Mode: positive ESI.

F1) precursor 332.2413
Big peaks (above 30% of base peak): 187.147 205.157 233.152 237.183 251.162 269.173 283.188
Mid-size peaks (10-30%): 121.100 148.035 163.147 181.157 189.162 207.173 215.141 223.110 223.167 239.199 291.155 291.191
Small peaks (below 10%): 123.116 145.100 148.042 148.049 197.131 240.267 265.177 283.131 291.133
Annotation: Ion C17H34NO5+, likely [M+NH4]+ of C17H30O5; structure open. Confidence 0.92. RT = 549 s.
Annotated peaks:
  121.100 = C9H13+
  123.116 = C9H15+
  145.100 = C11H13+
  163.147 = C12H19+
  181.157 = C12H21O+
  187.147 = C14H19+
  189.162 = C14H21+
  205.157 = C14H21O+
  207.173 = C14H23O+
  215.141 = C15H19O+
  223.167 = C14H23O2+
  233.152 = C15H21O2+ (C2H13NO3 lost)
  237.183 = C15H25O2+ (C2H9NO3 lost)
  239.199 = C15H27O2+ (C2H7NO3 lost)
  251.162 = C15H23O3+ (C2H11NO2 lost)
  265.177 = C16H25O3+ (CH9NO2 lost)
  269.173 = C15H25O4+ (C2H9NO lost)
  283.188 = C16H27O4+ (CH7NO lost)

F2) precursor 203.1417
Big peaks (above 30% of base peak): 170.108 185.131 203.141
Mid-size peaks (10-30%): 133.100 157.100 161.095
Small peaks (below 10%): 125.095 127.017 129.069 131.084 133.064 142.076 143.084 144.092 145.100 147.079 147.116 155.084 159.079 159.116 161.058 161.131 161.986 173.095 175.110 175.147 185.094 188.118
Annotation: Ion formula C14H19O+; adduct and structure open. Confidence 1.00. RT = 550 s.
Annotated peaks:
  125.095 = C8H13O+ (C6H6 lost)
  129.069 = C10H9+ (C4H10O lost)
  131.084 = C10H11+ (C4H8O lost)
  133.064 = C9H9O+ (C5H10 lost)
  133.100 = C10H13+ (C4H6O lost)
  142.076 = C11H10+•
  143.084 = C11H11+ (C3H8O lost)
  145.100 = C11H13+ (C3H6O lost)
  147.079 = C10H11O+ (C4H8 lost)
  147.116 = C11H15+ (C3H4O lost)
  155.084 = C12H11+ (C2H8O lost)
  157.100 = C12H13+ (C2H6O lost)
  159.079 = C11H11O+ (C3H8 lost)
  159.116 = C12H15+ (C2H4O lost)
  161.095 = C11H13O+ (C3H6 lost)
  161.131 = C12H17+ (C2H2O lost)
  170.108 = C13H14+•
  173.095 = C12H13O+ (C2H6 lost)
  175.110 = C12H15O+ (C2H4 lost)
  175.147 = C13H19+ (CO lost)
  185.131 = C14H17+ (H2O lost)
  203.141 = precursor

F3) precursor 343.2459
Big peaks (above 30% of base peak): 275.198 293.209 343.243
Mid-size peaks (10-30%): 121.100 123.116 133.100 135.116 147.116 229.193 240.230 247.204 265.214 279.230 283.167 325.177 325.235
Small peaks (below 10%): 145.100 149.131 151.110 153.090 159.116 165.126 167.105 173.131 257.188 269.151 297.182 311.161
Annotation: Ion C19H35O5+, likely [M+H]+ of C19H34O5; structure open. Confidence 0.89. RT = 546 s.
Annotated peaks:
  121.100 = C9H13+
  123.116 = C9H15+
  133.100 = C10H13+
  135.116 = C10H15+
  145.100 = C11H13+
  147.116 = C11H15+
  149.131 = C11H17+
  151.110 = C10H15O+
  153.090 = C9H13O2+
  159.116 = C12H15+
  165.126 = C11H17O+
  167.105 = C10H15O2+
  173.131 = C13H17+
  229.193 = C17H25+
  247.204 = C17H27O+ (C2H8O4 lost)
  257.188 = C18H25O+ (CH10O4 lost)
  265.214 = C17H29O2+ (C2H6O3 lost)
  275.198 = C18H27O2+ (CH8O3 lost)
  279.230 = C18H31O2+ (CH2O2 + H2O lost)
  293.209 = C18H29O3+ (CH6O2 lost)
  325.235 = C19H33O4+ (H2O lost)
  343.243 = precursor

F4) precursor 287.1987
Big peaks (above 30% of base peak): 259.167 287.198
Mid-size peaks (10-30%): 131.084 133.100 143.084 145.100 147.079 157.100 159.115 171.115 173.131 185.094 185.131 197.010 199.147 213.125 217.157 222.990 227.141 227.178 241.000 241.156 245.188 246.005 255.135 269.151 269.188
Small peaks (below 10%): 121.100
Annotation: Ion formula C19H27O2+; adduct and structure open. Confidence 1.00. RT = 557 s.
Annotated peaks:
  121.100 = C9H13+
  131.084 = C10H11+
  133.100 = C10H13+
  143.084 = C11H11+
  145.100 = C11H13+
  147.079 = C10H11O+
  157.100 = C12H13+
  159.115 = C12H15+
  171.115 = C13H15+
  173.131 = C13H17+
  185.094 = C13H13O+
  185.131 = C14H17+
  199.147 = C15H19+ (C4H8O2 lost)
  213.125 = C15H17O+ (C4H10O lost)
  217.157 = C15H21O+ (C4H6O lost)
  227.141 = C16H19O+ (C3H8O lost)
  227.178 = C17H23+ (C2H4O2 lost)
  241.156 = C17H21O+ (C2H6O lost)
  245.188 = C17H25O+ (C2H2O lost)
  259.167 = C17H23O2+ (C2H4 lost)
  269.188 = C19H25O+ (H2O lost)
  287.198 = precursor

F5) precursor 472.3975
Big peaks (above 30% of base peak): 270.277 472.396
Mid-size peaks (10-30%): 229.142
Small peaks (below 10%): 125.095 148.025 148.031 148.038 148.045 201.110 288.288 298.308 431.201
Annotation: Best formula C27H53NO5 as [M+H]+; not identified further. RT = 548 s.
Annotated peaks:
  125.095 = C8H13O+
  201.110 = C10H17O4+
  229.142 = C12H21O4+
  270.277 = C17H36NO+
  288.288 = C17H38NO2+
  298.308 = C19H40NO+
  472.396 = precursor

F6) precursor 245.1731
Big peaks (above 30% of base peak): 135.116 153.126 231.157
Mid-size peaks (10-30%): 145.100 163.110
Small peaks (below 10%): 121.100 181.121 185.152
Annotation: Ion C13H25O4+, likely [M+H]+ of C13H24O4; structure open. Likely class: Fatty Acyls. Confidence 0.95. RT = 554 s.
Annotated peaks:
  121.100 = C9H13+
  135.116 = C10H15+
  145.100 = C11H13+
  153.126 = C10H17O+ (C3H8O3 lost)
  163.110 = C11H15O+ (C2H10O3 lost)
  181.121 = C11H17O2+ (C2H8O2 lost)
  185.152 = C11H21O2+ (C2H4O2 lost)
  231.157 = C12H23O4+ (CH2 lost)
Ranked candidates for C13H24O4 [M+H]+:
  0.14 Dimethyl undecanedioate, COC(=O)CCCCCCCCCC(=O)OC
  0.04 12-methoxy-12-oxododecanoic acid, COC(=O)CCCCCCCCCCC(=O)O
  0.82 other

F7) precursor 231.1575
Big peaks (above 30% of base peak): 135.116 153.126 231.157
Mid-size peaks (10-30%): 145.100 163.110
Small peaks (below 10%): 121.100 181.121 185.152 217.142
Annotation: Ion formula C12H23O4+; adduct and structure open. Confidence 1.00. RT = 555 s.
Annotated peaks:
  121.100 = C9H13+
  135.116 = C10H15+ (C2H8O4 lost)
  145.100 = C11H13+ (CH10O4 lost)
  153.126 = C10H17O+ (C2H6O3 lost)
  163.110 = C11H15O+ (CH8O3 lost)
  181.121 = C11H17O2+ (CH6O2 lost)
  185.152 = C11H21O2+ (CH2O2 lost)
  217.142 = C11H21O4+ (CH2 lost)
  231.157 = precursor

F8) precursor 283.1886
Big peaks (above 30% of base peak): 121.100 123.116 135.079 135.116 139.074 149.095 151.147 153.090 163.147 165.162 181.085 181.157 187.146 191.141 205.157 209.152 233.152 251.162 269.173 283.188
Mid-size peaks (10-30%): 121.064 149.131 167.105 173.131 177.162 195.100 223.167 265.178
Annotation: Ion C16H27O4+, likely [M+H]+ of C16H26O4; structure open. Confidence 0.83. RT = 554 s.
Annotated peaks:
  121.064 = C8H9O+
  121.100 = C9H13+
  123.116 = C9H15+
  135.079 = C9H11O+
  135.116 = C10H15+
  139.074 = C8H11O2+
  149.095 = C10H13O+
  149.131 = C11H17+
  151.147 = C11H19+
  153.090 = C9H13O2+
  163.147 = C12H19+
  165.162 = C12H21+
  167.105 = C10H15O2+
  173.131 = C13H17+
  177.162 = C13H21+
  181.085 = C10H13O3+
  181.157 = C12H21O+
  187.146 = C14H19+ (C2H8O4 lost)
  191.141 = C13H19O+ (C3H8O3 lost)
  195.100 = C11H15O3+ (C5H12O lost)
  205.157 = C14H21O+ (C2H6O3 lost)
  209.152 = C13H21O2+ (C3H6O2 lost)
  223.167 = C14H23O2+ (C2H4O2 lost)
  233.152 = C15H21O2+ (CH6O2 lost)
  251.162 = C15H23O3+ (CH4O lost)
  265.178 = C16H25O3+ (H2O lost)
  269.173 = C15H25O4+ (CH2 lost)
  283.188 = precursor

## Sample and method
Listed for the study as a whole: Synechococcus, environmental samples
Mass spectrometer: Orbitrap Fusion
Preparation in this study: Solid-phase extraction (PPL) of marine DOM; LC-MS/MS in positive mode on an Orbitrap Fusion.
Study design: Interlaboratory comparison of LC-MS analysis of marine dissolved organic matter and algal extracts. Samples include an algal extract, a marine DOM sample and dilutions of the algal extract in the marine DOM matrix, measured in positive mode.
Material: marine DOM (PPL extract)
Method: positive mode MS2, Orbitrap Fusion
Data set: DOM Interlab-LCMS 2021 - lab20
